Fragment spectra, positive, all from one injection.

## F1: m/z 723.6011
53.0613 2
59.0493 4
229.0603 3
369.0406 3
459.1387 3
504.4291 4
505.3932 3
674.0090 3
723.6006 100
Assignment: Not annotated. Retention time: 14.9 min.

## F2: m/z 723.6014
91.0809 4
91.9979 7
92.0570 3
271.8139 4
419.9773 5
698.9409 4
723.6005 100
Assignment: No annotation. Retention time: 15.6 min.

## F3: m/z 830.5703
86.0964 6 C5H12N+
104.1070 3
133.1429 3
184.0733 100 C5H15NO4P+
303.7275 2
574.3174 3
773.0906 3
823.7260 3
Assignment: [M+H]+ of PC 40:8, C48H80NO8P (rule-based lipid annotation). Sum composition; the individual chains are not resolved. Retention time: 16.4 min.

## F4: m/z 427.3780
57.0701 15 C4H9+
71.0855 21 C5H11+
90.1059 6
95.0856 7 C7H11+
110.9049 8
121.1008 16 C9H13+
139.1117 38 C9H15O+
203.1277 100 C10H19O4+
Assignment: Likely formula C26H50O4 ([M+H]+, ion C26H51O4+). Retention time: 15.6 min.
Structure candidates for C26H50O4 [M+H]+, most likely first: bis (2ethylhexyl) sebacate, CCCCC(CC)COC(=O)CCCCCCCCC(=O)OCC(CC)CCCC: 0.30 | Dioctyl sebacate, CCCCCCCCOC(=O)CCCCCCCCC(=O)OCCCCCCCC: 0.15 | bis(6-methylheptyl) decanedioate, CC(C)CCCCCOC(=O)CCCCCCCCC(=O)OCCCCCC(C)C: 0.05 | bis(2,2,4-trimethylpentyl) decanedioate, CC(C)CC(C)(C)COC(=O)CCCCCCCCC(=O)OCC(C)(C)CC(C)C: 0.03 | not listed: 0.47

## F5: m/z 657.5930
95.0854 2
105.0698 50 C8H9+
117.0697 8 C9H9+
122.0963 8 C8H12N+
131.0855 10 C10H11+
143.0849 2
145.1010 4
159.1170 2
173.1322 2
187.1481 1
201.1633 2
355.2983 7 C25H39O+
358.3099 100 C24H40NO+
367.2975 3
375.3365 18 C24H43N2O+
384.3257 52 C26H42NO+
401.3520 16 C26H45N2O+
639.5811 2
Assignment: Ion formula probably C42H77N2O3+. Retention time: 16.2 min.

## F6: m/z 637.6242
55.0544 2
69.0698 1
81.0698 1
83.0856 4 C6H11+
95.0853 2
100.1120 97 C6H14N+
109.1013 1
117.1385 21 C6H17N2+
123.1174 1
182.0852 1
245.8108 1
305.0922 1
338.3412 23 C22H44NO+
355.3678 100 C22H47N2O+
364.3568 23 C24H46NO+
381.3834 99 C24H49N2O+
619.6134 66 C40H79N2O2+
Assignment: Likely formula C40H80N2O3 ([M+H]+, ion C40H81N2O3+). Class: Fatty Acyls. Retention time: 16.3 min.

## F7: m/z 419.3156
57.0701 28 C4H9+
71.0855 76 C5H11+
85.1011 41 C6H13+
149.0232 100 C8H5O3+
167.0333 2
191.0162 3
356.3548 3
Assignment: Formula only (level 4): C26H42O4, [M+H]+. Retention time: 15.0 min.

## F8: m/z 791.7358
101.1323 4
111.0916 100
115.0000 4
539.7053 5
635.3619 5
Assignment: Unknown. Retention time: 15.1 min.

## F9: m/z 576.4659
55.0180 3
57.0701 26 C4H9+
69.0699 7 C5H9+
71.0855 21 C5H11+
73.0284 18 C3H5O2+
77.0057 5 C2H5OS+
83.0852 5 C6H11+
85.1011 19 C6H13+
89.0061 3
91.9912 4
97.1011 8 C7H13+
99.1171 3
105.0004 100 C3H5O2S+
111.1166 9 C8H15+
123.0111 8 C3H7O3S+
291.1994 4
345.2084 10
529.2219 3
Assignment: Likely formula C32H62O5S ([M+NH4]+, ion C32H66NO5S+). Retention time: 16.1 min.
Structure candidates for C32H62O5S [M+NH4]+, most likely first: CCCCCCCCCCCCCCOC(=O)CCS(=O)CCC(=O)OCCCCCCCCCCCC (in silico): 0.20 | not listed: 0.80

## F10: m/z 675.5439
60.0809 2
86.0963 8 C5H12N+
104.1069 1
124.9996 3
184.0732 100 C5H15NO4P+
Assignment: Level 3: SM 32:1;O2 | C37H75N2O6P | [M+H]+. Retention time: 15.9 min.

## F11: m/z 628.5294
55.0545 47 C4H7+
57.0699 29 C4H9+
67.0542 78 C5H7+
69.0698 77 C5H9+
79.0542 56 C6H7+
81.0699 78 C6H9+
83.0856 52 C6H11+
91.0541 73 C7H7+
93.0699 43 C7H9+
95.0856 96 C7H11+
97.1009 57 C7H13+
105.0699 59 C8H9+
107.0851 23 C8H11+
109.1016 60 C8H13+
119.0853 32 C9H11+
121.1011 65 C9H13+
342.2995 100 C20H40NO3+
392.0471 24
Assignment: Precursor ion composition C40H70NO4+; no structure assigned. Retention time: 16.6 min.

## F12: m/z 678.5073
60.0811 1
86.0963 9 C5H12N+
124.9999 2
174.0243 1
184.0733 100 C5H15NO4P+
244.8723 1
617.7520 1
633.9518 1
Assignment: Fragments are those of a phosphatidylcholine. Mass fits PC 28:0, C36H72NO8P, as [M+H]+. Sum composition; the individual chains are not resolved. Retention time: 16.1 min.

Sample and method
Sample origin: Homo sapiens
Instrument: Thermo Q Exactive Orbitrap
Sample metadata: strain: A549; material: lung cancer cells; genotype: wild type; time: 24 hours; method: reversed phase C30, positive mode; treatment: 10pc FBS and [U-13C6] glucose
Data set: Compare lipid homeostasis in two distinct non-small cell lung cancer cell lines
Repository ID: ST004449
